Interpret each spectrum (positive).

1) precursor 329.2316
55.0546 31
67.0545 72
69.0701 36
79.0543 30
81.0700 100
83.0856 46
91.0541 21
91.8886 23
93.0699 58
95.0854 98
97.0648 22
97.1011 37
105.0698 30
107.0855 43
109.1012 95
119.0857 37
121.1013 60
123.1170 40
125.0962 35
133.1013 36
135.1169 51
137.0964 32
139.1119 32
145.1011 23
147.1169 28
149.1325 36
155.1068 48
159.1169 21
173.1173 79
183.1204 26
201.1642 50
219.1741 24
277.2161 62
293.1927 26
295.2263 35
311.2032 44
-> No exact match. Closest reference: FA 18:2;O ([M+H]+ 297.2424), shifted by +31.9898 (+O2). 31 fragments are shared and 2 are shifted. Ion C18H33O5+, neutral C18H32O5. Treat the relationship as a lead only. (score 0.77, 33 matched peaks). It comes off at 5.0 min.
Annotated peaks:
55.0546 = C4H7+
67.0545 = C5H7+
69.0701 = C5H9+
79.0543 = C6H7+
81.0700 = C6H9+
83.0856 = C6H11+
91.0541 = C7H7+
93.0699 = C7H9+
95.0854 = C7H11+
97.0648 = C6H9O+
97.1011 = C7H13+
105.0698 = C8H9+
107.0855 = C8H11+
109.1012 = C8H13+
119.0857 = C9H11+
121.1013 = C9H13+
123.1170 = C9H15+
125.0962 = C8H13O+
133.1013 = C10H13+ (loss of C8H20O5)
135.1169 = C10H15+ (loss of C8H18O5)
139.1119 = C9H15O+ (loss of C9H18O4)
145.1011 = C11H13+ (loss of C7H20O5)
147.1169 = C11H15+ (loss of C7H18O5)
149.1325 = C11H17+ (loss of C7H16O5)
155.1068 = C9H15O2+ (loss of C9H18O3)
159.1169 = C12H15+ (loss of C6H18O5)

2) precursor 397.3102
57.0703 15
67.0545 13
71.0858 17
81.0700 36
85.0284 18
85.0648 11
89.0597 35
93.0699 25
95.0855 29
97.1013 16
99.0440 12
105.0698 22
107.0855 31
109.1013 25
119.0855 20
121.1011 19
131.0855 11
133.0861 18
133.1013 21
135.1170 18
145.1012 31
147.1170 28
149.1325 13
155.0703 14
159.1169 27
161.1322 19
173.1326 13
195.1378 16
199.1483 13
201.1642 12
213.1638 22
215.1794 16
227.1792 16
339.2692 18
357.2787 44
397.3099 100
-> The ion is C27H41O2+. Class: Steroids and steroid derivatives. It comes off at 5.0 min.
Annotated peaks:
57.0703 = C4H9+
67.0545 = C5H7+
71.0858 = C5H11+
81.0700 = C6H9+
85.0284 = C4H5O2+
85.0648 = C5H9O+
93.0699 = C7H9+
95.0855 = C7H11+
97.1013 = C7H13+
99.0440 = C5H7O2+
105.0698 = C8H9+
107.0855 = C8H11+
109.1013 = C8H13+
119.0855 = C9H11+
121.1011 = C9H13+
131.0855 = C10H11+
133.1013 = C10H13+
135.1170 = C10H15+
145.1012 = C11H13+
147.1170 = C11H15+
149.1325 = C11H17+
159.1169 = C12H15+
161.1322 = C12H17+
173.1326 = C13H17+
195.1378 = C12H19O2+
199.1483 = C15H19+ (loss of C12H22O2)
201.1642 = C15H21+ (loss of C12H20O2)
213.1638 = C16H21+ (loss of C11H20O2)
215.1794 = C16H23+ (loss of C11H18O2)
227.1792 = C17H23+ (loss of C10H18O2)
339.2692 = C24H35O+ (loss of C3H6O)
357.2787 = C24H37O2+ (loss of C3H4)
397.3099 = C27H41O2+ precursor

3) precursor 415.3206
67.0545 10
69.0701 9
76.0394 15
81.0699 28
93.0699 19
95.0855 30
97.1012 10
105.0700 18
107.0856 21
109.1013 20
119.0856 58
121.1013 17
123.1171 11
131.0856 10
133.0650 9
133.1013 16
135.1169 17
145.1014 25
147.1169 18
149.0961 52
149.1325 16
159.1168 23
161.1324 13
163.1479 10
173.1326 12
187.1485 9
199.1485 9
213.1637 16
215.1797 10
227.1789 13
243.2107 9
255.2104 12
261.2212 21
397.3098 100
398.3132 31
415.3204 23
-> The ion is C27H43O3+. It comes off at 5.0 min.
Annotated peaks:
67.0545 = C5H7+
69.0701 = C5H9+
81.0699 = C6H9+
93.0699 = C7H9+
95.0855 = C7H11+
97.1012 = C7H13+
105.0700 = C8H9+
107.0856 = C8H11+
109.1013 = C8H13+
119.0856 = C9H11+
121.1013 = C9H13+
123.1171 = C9H15+
131.0856 = C10H11+
133.0650 = C9H9O+
133.1013 = C10H13+
135.1169 = C10H15+
145.1014 = C11H13+
147.1169 = C11H15+
149.0961 = C10H13O+
149.1325 = C11H17+
159.1168 = C12H15+
161.1324 = C12H17+
163.1479 = C12H19+
173.1326 = C13H17+
187.1485 = C14H19+
199.1485 = C15H19+
213.1637 = C16H21+
215.1797 = C16H23+
227.1789 = C17H23+ (loss of C10H20O3)
243.2107 = C18H27+ (loss of C9H16O3)
255.2104 = C19H27+ (loss of C8H16O3)
261.2212 = C18H29O+ (loss of C9H14O2)
397.3098 = C27H41O2+ (loss of H2O)
415.3204 = C27H43O3+ precursor

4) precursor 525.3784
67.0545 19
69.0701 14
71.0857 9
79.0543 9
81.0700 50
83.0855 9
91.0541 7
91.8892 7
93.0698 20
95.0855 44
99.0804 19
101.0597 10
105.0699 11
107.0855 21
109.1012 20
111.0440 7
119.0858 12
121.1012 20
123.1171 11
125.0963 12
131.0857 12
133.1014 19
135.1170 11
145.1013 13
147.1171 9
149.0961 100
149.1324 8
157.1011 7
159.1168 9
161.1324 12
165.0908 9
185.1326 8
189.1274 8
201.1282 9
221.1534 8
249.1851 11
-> Ion formula probably C30H53O7+. It comes off at 5.1 min.
Structure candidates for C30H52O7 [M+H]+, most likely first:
Cubensic acid, CCC(C)CC(C=C(C)C(O)C(C)C=CC(O)C(C)C=CC(O)C(C)C=C(C)C(O)C(C)C(=O)O)CO: 10%
something else: 90%
Annotated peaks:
67.0545 = C5H7+
69.0701 = C5H9+
71.0857 = C5H11+
79.0543 = C6H7+
81.0700 = C6H9+
83.0855 = C6H11+
91.0541 = C7H7+
93.0698 = C7H9+
95.0855 = C7H11+
99.0804 = C6H11O+
101.0597 = C5H9O2+
105.0699 = C8H9+
107.0855 = C8H11+
109.1012 = C8H13+
111.0440 = C6H7O2+
119.0858 = C9H11+
121.1012 = C9H13+
123.1171 = C9H15+
125.0963 = C8H13O+
131.0857 = C10H11+
133.1014 = C10H13+
135.1170 = C10H15+
145.1013 = C11H13+
147.1171 = C11H15+
149.0961 = C10H13O+
149.1324 = C11H17+
157.1011 = C12H13+
159.1168 = C12H15+
161.1324 = C12H17+
165.0908 = C10H13O2+
185.1326 = C14H17+
189.1274 = C13H17O+
201.1282 = C14H17O+
221.1534 = C14H21O2+
249.1851 = C16H25O2+

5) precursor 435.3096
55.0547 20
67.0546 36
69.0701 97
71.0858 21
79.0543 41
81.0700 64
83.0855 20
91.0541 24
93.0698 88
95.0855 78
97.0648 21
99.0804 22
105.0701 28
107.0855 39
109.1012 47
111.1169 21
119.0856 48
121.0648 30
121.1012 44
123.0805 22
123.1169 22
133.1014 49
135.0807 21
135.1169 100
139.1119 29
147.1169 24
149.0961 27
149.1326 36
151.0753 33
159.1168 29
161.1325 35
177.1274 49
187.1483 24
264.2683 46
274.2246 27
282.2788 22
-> The ion is C26H43O5+. It comes off at 5.1 min.
Annotated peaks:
55.0547 = C4H7+
67.0546 = C5H7+
69.0701 = C5H9+
71.0858 = C5H11+
79.0543 = C6H7+
81.0700 = C6H9+
83.0855 = C6H11+
91.0541 = C7H7+
93.0698 = C7H9+
95.0855 = C7H11+
97.0648 = C6H9O+
99.0804 = C6H11O+
105.0701 = C8H9+
107.0855 = C8H11+
109.1012 = C8H13+
111.1169 = C8H15+
119.0856 = C9H11+
121.0648 = C8H9O+
121.1012 = C9H13+
123.0805 = C8H11O+
123.1169 = C9H15+
133.1014 = C10H13+
135.0807 = C9H11O+
135.1169 = C10H15+
139.1119 = C9H15O+
147.1169 = C11H15+
149.0961 = C10H13O+
149.1326 = C11H17+
151.0753 = C9H11O2+
159.1168 = C12H15+
161.1325 = C12H17+
177.1274 = C12H17O+
187.1483 = C14H19+

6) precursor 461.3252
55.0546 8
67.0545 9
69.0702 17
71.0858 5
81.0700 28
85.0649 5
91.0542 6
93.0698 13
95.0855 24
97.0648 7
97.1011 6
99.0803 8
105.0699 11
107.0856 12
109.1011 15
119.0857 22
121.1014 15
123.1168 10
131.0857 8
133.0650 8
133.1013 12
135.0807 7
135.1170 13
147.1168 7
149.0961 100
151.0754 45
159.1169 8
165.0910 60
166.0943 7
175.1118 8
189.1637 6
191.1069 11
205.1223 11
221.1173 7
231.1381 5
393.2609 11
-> The ion is C28H45O5+. It comes off at 5.1 min.
Annotated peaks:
55.0546 = C4H7+
67.0545 = C5H7+
69.0702 = C5H9+
71.0858 = C5H11+
81.0700 = C6H9+
85.0649 = C5H9O+
91.0542 = C7H7+
93.0698 = C7H9+
95.0855 = C7H11+
97.0648 = C6H9O+
97.1011 = C7H13+
99.0803 = C6H11O+
105.0699 = C8H9+
107.0856 = C8H11+
109.1011 = C8H13+
119.0857 = C9H11+
121.1014 = C9H13+
123.1168 = C9H15+
131.0857 = C10H11+
133.0650 = C9H9O+
133.1013 = C10H13+
135.0807 = C9H11O+
135.1170 = C10H15+
147.1168 = C11H15+
149.0961 = C10H13O+
151.0754 = C9H11O2+
159.1169 = C12H15+
165.0910 = C10H13O2+
175.1118 = C12H15O+
189.1637 = C14H21+
191.1069 = C12H15O2+
205.1223 = C13H17O2+
221.1173 = C13H17O3+
231.1381 = C15H19O2+

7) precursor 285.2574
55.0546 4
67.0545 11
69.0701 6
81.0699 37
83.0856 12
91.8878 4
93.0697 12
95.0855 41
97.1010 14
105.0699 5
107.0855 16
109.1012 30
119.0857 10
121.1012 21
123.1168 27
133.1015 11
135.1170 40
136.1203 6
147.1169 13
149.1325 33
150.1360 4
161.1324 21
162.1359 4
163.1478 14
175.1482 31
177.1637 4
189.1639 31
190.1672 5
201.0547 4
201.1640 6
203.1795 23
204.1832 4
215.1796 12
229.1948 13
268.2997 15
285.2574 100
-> The ion is C21H33+. It comes off at 5.1 min.
Structure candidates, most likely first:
pregnanediol, CC(O)C1CCC2C3CCC4CC(O)CCC4(C)C3CCC12C as [M+H-2H2O]+: 45%
5alpha-pregnene-3beta-ol, C=CC1CCC2C3CCC4CC(O)CCC4(C)C3CCC12C as [M+H-H2O]+: 4%
something else: 51%
Annotated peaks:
55.0546 = C4H7+
67.0545 = C5H7+
69.0701 = C5H9+
81.0699 = C6H9+
83.0856 = C6H11+
93.0697 = C7H9+ (loss of C14H24)
95.0855 = C7H11+ (loss of C14H22)
97.1010 = C7H13+ (loss of C14H20)
105.0699 = C8H9+ (loss of C13H24)
107.0855 = C8H11+ (loss of C13H22)
109.1012 = C8H13+ (loss of C13H20)
119.0857 = C9H11+ (loss of C12H22)
121.1012 = C9H13+ (loss of C12H20)
123.1168 = C9H15+ (loss of C12H18)
133.1015 = C10H13+ (loss of C11H20)
135.1170 = C10H15+ (loss of C11H18)
147.1169 = C11H15+ (loss of C10H18)
149.1325 = C11H17+ (loss of C10H16)
161.1324 = C12H17+ (loss of C9H16)
163.1478 = C12H19+ (loss of C9H14)
175.1482 = C13H19+ (loss of C8H14)
177.1637 = C13H21+ (loss of C8H12)
189.1639 = C14H21+ (loss of C7H12)
201.1640 = C15H21+ (loss of C6H12)
203.1795 = C15H23+ (loss of C6H10)
215.1796 = C16H23+ (loss of C5H10)
229.1948 = C17H25+ (loss of C4H8)
285.2574 = C21H33+ precursor

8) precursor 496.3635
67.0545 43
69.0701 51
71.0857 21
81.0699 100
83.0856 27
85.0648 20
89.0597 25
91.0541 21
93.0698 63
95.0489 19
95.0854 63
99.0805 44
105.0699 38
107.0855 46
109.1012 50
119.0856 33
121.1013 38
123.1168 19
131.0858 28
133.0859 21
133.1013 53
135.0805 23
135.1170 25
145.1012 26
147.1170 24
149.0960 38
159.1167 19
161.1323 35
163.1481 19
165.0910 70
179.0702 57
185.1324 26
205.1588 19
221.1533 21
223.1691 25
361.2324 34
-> Ion C28H50NO6+, likely [M+NH4]+ of C28H46O6; structure open. It comes off at 5.1 min.
Annotated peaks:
67.0545 = C5H7+
69.0701 = C5H9+
71.0857 = C5H11+
81.0699 = C6H9+
83.0856 = C6H11+
85.0648 = C5H9O+
91.0541 = C7H7+
93.0698 = C7H9+
95.0489 = C6H7O+
95.0854 = C7H11+
99.0805 = C6H11O+
105.0699 = C8H9+
107.0855 = C8H11+
109.1012 = C8H13+
119.0856 = C9H11+
121.1013 = C9H13+
123.1168 = C9H15+
131.0858 = C10H11+
133.1013 = C10H13+
135.0805 = C9H11O+
135.1170 = C10H15+
145.1012 = C11H13+
147.1170 = C11H15+
149.0960 = C10H13O+
159.1167 = C12H15+
161.1323 = C12H17+
163.1481 = C12H19+
165.0910 = C10H13O2+
179.0702 = C10H11O3+
185.1324 = C14H17+
205.1588 = C14H21O+
221.1533 = C14H21O2+
223.1691 = C14H23O2+

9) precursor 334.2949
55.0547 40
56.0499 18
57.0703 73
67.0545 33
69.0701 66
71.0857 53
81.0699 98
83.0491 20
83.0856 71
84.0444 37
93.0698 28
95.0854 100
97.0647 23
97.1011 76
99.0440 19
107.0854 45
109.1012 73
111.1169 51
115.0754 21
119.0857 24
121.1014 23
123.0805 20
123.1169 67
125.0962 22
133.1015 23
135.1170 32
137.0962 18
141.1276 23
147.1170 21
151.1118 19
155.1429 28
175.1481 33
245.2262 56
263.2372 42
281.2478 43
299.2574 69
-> The ion is C18H40NO4+. It comes off at 5.1 min.
Annotated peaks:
55.0547 = C4H7+
57.0703 = C4H9+
67.0545 = C5H7+
69.0701 = C5H9+
71.0857 = C5H11+
81.0699 = C6H9+
83.0491 = C5H7O+
83.0856 = C6H11+
93.0698 = C7H9+
95.0854 = C7H11+
97.0647 = C6H9O+
97.1011 = C7H13+
99.0440 = C5H7O2+
107.0854 = C8H11+
109.1012 = C8H13+
111.1169 = C8H15+
115.0754 = C6H11O2+
119.0857 = C9H11+
121.1014 = C9H13+
123.0805 = C8H11O+
123.1169 = C9H15+
125.0962 = C8H13O+
133.1015 = C10H13+
135.1170 = C10H15+ (loss of C8H25NO4)
137.0962 = C9H13O+ (loss of C9H27NO3)
141.1276 = C9H17O+ (loss of C9H23NO3)
147.1170 = C11H15+ (loss of C7H25NO4)
151.1118 = C10H15O+ (loss of C8H25NO3)
155.1429 = C10H19O+ (loss of C8H21NO3)
175.1481 = C13H19+ (loss of C5H21NO4)
245.2262 = C18H29+ (loss of H11NO4)
263.2372 = C18H31O+ (loss of H9NO3)
281.2478 = C18H33O2+ (loss of 2 H2O + NH3)
299.2574 = C18H35O3+ (loss of H2O + NH3)

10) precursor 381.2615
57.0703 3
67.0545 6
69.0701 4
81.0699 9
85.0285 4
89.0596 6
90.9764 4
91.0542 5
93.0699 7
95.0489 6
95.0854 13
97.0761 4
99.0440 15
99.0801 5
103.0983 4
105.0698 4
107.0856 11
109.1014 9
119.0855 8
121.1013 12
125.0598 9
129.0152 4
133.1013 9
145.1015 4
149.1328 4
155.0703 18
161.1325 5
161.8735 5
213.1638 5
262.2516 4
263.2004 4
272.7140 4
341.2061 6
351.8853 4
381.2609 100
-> Ion C20H38NaO5+, likely [M+Na]+ of C20H38O5; structure open. This ion alone may not settle the call. It comes off at 5.3 min.
Annotated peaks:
57.0703 = C4H9+
67.0545 = C5H7+
69.0701 = C5H9+
81.0699 = C6H9+
85.0285 = C4H5O2+
91.0542 = C7H7+
93.0699 = C7H9+
95.0489 = C6H7O+
95.0854 = C7H11+
99.0440 = C5H7O2+
99.0801 = C6H11O+
105.0698 = C8H9+
107.0856 = C8H11+
109.1014 = C8H13+
119.0855 = C9H11+
121.1013 = C9H13+
125.0598 = C7H9O2+
129.0152 = C3H6NaO4+
133.1013 = C10H13+
145.1015 = C11H13+
149.1328 = C11H17+
155.0703 = C8H11O3+
161.1325 = C12H17+
263.2004 = C17H27O2+ (loss of C3H11NaO3)
381.2609 = C20H38NaO5+ precursor

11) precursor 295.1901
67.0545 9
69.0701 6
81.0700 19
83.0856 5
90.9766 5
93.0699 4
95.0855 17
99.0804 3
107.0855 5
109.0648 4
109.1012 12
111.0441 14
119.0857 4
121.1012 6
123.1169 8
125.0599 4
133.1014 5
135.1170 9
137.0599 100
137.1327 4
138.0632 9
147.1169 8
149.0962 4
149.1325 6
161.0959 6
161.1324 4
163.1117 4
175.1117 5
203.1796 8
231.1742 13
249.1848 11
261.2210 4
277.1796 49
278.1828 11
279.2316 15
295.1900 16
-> The ion is C17H27O4+. It comes off at 5.3 min.
Annotated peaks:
67.0545 = C5H7+
69.0701 = C5H9+
81.0700 = C6H9+
83.0856 = C6H11+
95.0855 = C7H11+
107.0855 = C8H11+ (loss of C9H16O4)
109.1012 = C8H13+ (loss of C9H14O4)
111.0441 = C6H7O2+ (loss of C11H20O2)
121.1012 = C9H13+ (loss of C8H14O4)
123.1169 = C9H15+ (loss of C8H12O4)
133.1014 = C10H13+ (loss of C7H14O4)
135.1170 = C10H15+ (loss of C7H12O4)
137.0599 = C8H9O2+ (loss of C9H18O2)
137.1327 = C10H17+ (loss of C7H10O4)
147.1169 = C11H15+ (loss of C6H12O4)
149.0962 = C10H13O+ (loss of C7H14O3)
149.1325 = C11H17+ (loss of C6H10O4)
161.0959 = C11H13O+ (loss of C6H14O3)
175.1117 = C12H15O+ (loss of C5H12O3)
203.1796 = C15H23+ (loss of C2H4O4)
231.1742 = C16H23O+ (loss of CH2O2 + H2O)
249.1848 = C16H25O2+ (loss of CH2O2)
277.1796 = C17H25O3+ (loss of H2O)
295.1900 = C17H27O4+ precursor

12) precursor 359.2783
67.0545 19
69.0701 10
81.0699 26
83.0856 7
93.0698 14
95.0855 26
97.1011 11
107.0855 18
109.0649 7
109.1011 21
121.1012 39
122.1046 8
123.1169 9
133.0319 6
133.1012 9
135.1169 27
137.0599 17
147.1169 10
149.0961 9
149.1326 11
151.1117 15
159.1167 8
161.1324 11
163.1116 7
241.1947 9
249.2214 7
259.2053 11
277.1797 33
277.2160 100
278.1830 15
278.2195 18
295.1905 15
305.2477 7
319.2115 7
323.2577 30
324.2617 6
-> Ion C20H39O5+, likely [M+H]+ of C20H38O5; structure open. Class: Fatty Acyls. It comes off at 5.3 min.
Annotated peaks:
67.0545 = C5H7+
69.0701 = C5H9+
81.0699 = C6H9+
83.0856 = C6H11+
93.0698 = C7H9+
95.0855 = C7H11+
97.1011 = C7H13+
107.0855 = C8H11+
109.0649 = C7H9O+
109.1011 = C8H13+
121.1012 = C9H13+
123.1169 = C9H15+
133.1012 = C10H13+
135.1169 = C10H15+
137.0599 = C8H9O2+
147.1169 = C11H15+
149.0961 = C10H13O+
149.1326 = C11H17+
151.1117 = C10H15O+
159.1167 = C12H15+
161.1324 = C12H17+ (loss of C8H22O5)
163.1116 = C11H15O+ (loss of C9H24O4)
241.1947 = C18H25+ (loss of C2H14O5)
249.2214 = C17H29O+ (loss of C3H10O4)
259.2053 = C18H27O+ (loss of C2H12O4)
277.2160 = C18H29O2+ (loss of C2H10O3)
305.2477 = C20H33O2+ (loss of 3 H2O)
323.2577 = C20H35O3+ (loss of 2 H2O)

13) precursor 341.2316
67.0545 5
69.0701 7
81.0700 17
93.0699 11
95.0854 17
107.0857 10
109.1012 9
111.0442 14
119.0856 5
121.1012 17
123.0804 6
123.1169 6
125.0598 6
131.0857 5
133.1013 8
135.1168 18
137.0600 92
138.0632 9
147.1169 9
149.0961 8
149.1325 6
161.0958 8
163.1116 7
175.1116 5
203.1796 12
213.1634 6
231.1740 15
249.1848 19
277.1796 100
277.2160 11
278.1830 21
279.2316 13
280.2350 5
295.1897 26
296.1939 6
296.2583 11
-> Ion C19H33O5+, likely [M+H]+ of C19H32O5; structure open. It comes off at 5.3 min.
Structure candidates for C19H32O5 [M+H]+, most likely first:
COC(=O)CCCCCCCCCCC1(OC)OC(=O)C(C)=C1C: 26%
CCOC(=O)CCCCCCCCCCC1(O)OC(=O)C(C)=C1C (in silico): 3%
something else: 71%
Annotated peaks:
67.0545 = C5H7+
69.0701 = C5H9+
81.0700 = C6H9+
93.0699 = C7H9+
95.0854 = C7H11+
107.0857 = C8H11+
109.1012 = C8H13+
111.0442 = C6H7O2+
119.0856 = C9H11+
121.1012 = C9H13+
123.0804 = C8H11O+
123.1169 = C9H15+
125.0598 = C7H9O2+
131.0857 = C10H11+
133.1013 = C10H13+
135.1168 = C10H15+
137.0600 = C8H9O2+
147.1169 = C11H15+ (loss of C8H18O5)
149.0961 = C10H13O+ (loss of C9H20O4)
149.1325 = C11H17+ (loss of C8H16O5)
161.0958 = C11H13O+ (loss of C8H20O4)
163.1116 = C11H15O+ (loss of C8H18O4)
175.1116 = C12H15O+ (loss of C7H18O4)
203.1796 = C15H23+ (loss of C4H10O5)
213.1634 = C16H21+ (loss of C3H12O5)
231.1740 = C16H23O+ (loss of C3H10O4)
249.1848 = C16H25O2+ (loss of C3H8O3)
277.1796 = C17H25O3+ (loss of C2H8O2)
277.2160 = C18H29O2+ (loss of CH2O2 + H2O)
279.2316 = C18H31O2+ (loss of CH2O3)
295.1897 = C17H27O4+ (loss of C2H6O)

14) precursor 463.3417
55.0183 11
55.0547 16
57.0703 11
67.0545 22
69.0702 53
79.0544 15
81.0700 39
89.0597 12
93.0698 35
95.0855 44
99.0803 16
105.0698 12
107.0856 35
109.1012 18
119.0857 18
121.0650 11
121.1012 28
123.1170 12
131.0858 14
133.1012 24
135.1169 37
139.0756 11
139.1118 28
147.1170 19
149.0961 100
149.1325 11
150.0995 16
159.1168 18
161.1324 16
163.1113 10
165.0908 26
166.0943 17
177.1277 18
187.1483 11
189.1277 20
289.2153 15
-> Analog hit: a known compound | CC1CC(C(O)C(C)(C)O)OC2CC3(C)C4(C)CCC5C(C)(C)C(=O)CCC5(C)C4CCC3(O)C12O | [M+H-H2O]+ | delta -26.0157 | -C2H2. (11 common, 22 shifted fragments) That gives C28H47O5+. Treat the relationship as a lead only. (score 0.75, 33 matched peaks). It comes off at 5.3 min.
Annotated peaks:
55.0547 = C4H7+
67.0545 = C5H7+
69.0702 = C5H9+
79.0544 = C6H7+
81.0700 = C6H9+
93.0698 = C7H9+
95.0855 = C7H11+
99.0803 = C6H11O+
105.0698 = C8H9+
107.0856 = C8H11+
109.1012 = C8H13+
119.0857 = C9H11+
121.1012 = C9H13+
123.1170 = C9H15+
131.0858 = C10H11+
133.1012 = C10H13+
135.1169 = C10H15+
139.1118 = C9H15O+
147.1170 = C11H15+
149.0961 = C10H13O+
149.1325 = C11H17+
159.1168 = C12H15+
161.1324 = C12H17+
163.1113 = C11H15O+
177.1277 = C12H17O+
187.1483 = C14H19+
189.1277 = C13H17O+

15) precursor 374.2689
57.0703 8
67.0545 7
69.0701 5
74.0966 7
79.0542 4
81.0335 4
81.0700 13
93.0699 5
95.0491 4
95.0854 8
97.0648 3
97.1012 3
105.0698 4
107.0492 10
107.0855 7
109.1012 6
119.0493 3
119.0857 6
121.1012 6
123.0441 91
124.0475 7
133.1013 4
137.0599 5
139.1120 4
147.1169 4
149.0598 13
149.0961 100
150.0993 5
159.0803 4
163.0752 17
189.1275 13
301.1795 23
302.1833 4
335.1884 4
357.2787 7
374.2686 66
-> Ion formula probably C23H36NO3+. It comes off at 5.3 min.
Annotated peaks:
57.0703 = C4H9+
67.0545 = C5H7+
69.0701 = C5H9+
74.0966 = C4H12N+
81.0335 = C5H5O+
81.0700 = C6H9+
93.0699 = C7H9+
95.0491 = C6H7O+
95.0854 = C7H11+
107.0492 = C7H7O+
107.0855 = C8H11+
109.1012 = C8H13+
119.0857 = C9H11+
121.1012 = C9H13+
123.0441 = C7H7O2+
137.0599 = C8H9O2+
149.0598 = C9H9O2+
149.0961 = C10H13O+
163.0752 = C10H11O2+
189.1275 = C13H17O+ (loss of C10H19NO2)
301.1795 = C19H25O3+ (loss of C4H11N)
374.2686 = C23H36NO3+ precursor

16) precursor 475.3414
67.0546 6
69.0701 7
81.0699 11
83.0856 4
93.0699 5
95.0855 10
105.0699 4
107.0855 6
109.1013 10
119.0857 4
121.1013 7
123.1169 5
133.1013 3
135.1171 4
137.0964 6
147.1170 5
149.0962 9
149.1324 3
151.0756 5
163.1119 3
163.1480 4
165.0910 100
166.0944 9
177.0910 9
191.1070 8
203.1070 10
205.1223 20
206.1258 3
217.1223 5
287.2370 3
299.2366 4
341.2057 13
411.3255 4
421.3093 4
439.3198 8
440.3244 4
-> The ion is C29H47O5+. Class: Prenol lipids. It comes off at 5.4 min.
Annotated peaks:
67.0546 = C5H7+
69.0701 = C5H9+
81.0699 = C6H9+
83.0856 = C6H11+
93.0699 = C7H9+
95.0855 = C7H11+
107.0855 = C8H11+
109.1013 = C8H13+
119.0857 = C9H11+
121.1013 = C9H13+
123.1169 = C9H15+
135.1171 = C10H15+
137.0964 = C9H13O+
147.1170 = C11H15+
149.0962 = C10H13O+
151.0756 = C9H11O2+
165.0910 = C10H13O2+
177.0910 = C11H13O2+
191.1070 = C12H15O2+
203.1070 = C13H15O2+
205.1223 = C13H17O2+
217.1223 = C14H17O2+
439.3198 = C29H43O3+ (loss of 2 H2O)

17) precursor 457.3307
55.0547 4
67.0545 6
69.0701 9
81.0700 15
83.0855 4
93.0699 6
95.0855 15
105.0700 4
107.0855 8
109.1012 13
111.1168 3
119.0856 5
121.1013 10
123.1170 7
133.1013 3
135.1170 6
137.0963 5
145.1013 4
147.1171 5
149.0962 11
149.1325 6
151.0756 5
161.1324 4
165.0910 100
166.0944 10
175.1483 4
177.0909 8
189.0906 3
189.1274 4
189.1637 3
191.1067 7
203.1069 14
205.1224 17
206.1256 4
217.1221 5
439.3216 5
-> The ion is C29H45O4+. It comes off at 5.4 min.
Annotated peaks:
55.0547 = C4H7+
67.0545 = C5H7+
69.0701 = C5H9+
81.0700 = C6H9+
83.0855 = C6H11+
93.0699 = C7H9+
95.0855 = C7H11+
105.0700 = C8H9+
107.0855 = C8H11+
109.1012 = C8H13+
119.0856 = C9H11+
121.1013 = C9H13+
123.1170 = C9H15+
135.1170 = C10H15+
137.0963 = C9H13O+
145.1013 = C11H13+
147.1171 = C11H15+
149.0962 = C10H13O+
149.1325 = C11H17+
151.0756 = C9H11O2+
165.0910 = C10H13O2+
177.0909 = C11H13O2+
191.1067 = C12H15O2+
203.1069 = C13H15O2+
205.1224 = C13H17O2+
217.1221 = C14H17O2+
439.3216 = C29H43O3+ (loss of H2O)

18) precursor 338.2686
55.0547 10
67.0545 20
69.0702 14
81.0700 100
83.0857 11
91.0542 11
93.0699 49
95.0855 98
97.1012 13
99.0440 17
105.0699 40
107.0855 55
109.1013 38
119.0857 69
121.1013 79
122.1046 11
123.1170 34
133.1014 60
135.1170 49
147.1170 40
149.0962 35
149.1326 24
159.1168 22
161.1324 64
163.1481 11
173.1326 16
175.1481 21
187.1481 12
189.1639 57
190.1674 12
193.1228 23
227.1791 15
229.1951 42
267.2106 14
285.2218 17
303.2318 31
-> The ion is C20H36NO3+. It comes off at 5.4 min.
Annotated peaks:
55.0547 = C4H7+
67.0545 = C5H7+
69.0702 = C5H9+
81.0700 = C6H9+
83.0857 = C6H11+
91.0542 = C7H7+
93.0699 = C7H9+
95.0855 = C7H11+
97.1012 = C7H13+
99.0440 = C5H7O2+
105.0699 = C8H9+
107.0855 = C8H11+
109.1013 = C8H13+
119.0857 = C9H11+
121.1013 = C9H13+
123.1170 = C9H15+
133.1014 = C10H13+
135.1170 = C10H15+
147.1170 = C11H15+ (loss of C9H21NO3)
149.0962 = C10H13O+ (loss of C10H23NO2)
149.1326 = C11H17+ (loss of C9H19NO3)
159.1168 = C12H15+ (loss of C8H21NO3)
161.1324 = C12H17+ (loss of C8H19NO3)
163.1481 = C12H19+ (loss of C8H17NO3)
173.1326 = C13H17+ (loss of C7H19NO3)
175.1481 = C13H19+ (loss of C7H17NO3)
189.1639 = C14H21+ (loss of C6H15NO3)
193.1228 = C12H17O2+ (loss of C8H19NO)
227.1791 = C17H23+ (loss of C3H13NO3)
229.1951 = C17H25+ (loss of C3H11NO3)
267.2106 = C20H27+ (loss of H9NO3)
285.2218 = C20H29O+ (loss of 2 H2O + NH3)
303.2318 = C20H31O2+ (loss of H2O + NH3)

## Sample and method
Organism: Homo sapiens
Acquired on: Q Exactive
Study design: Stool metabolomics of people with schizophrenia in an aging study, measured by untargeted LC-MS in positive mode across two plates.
Clinical group: schizophrenia
Material: stool
Method: positive mode, Q Exactive
Project: Schizophrenia and aging study
Tags: Metabolomics, Stool, LC/MS
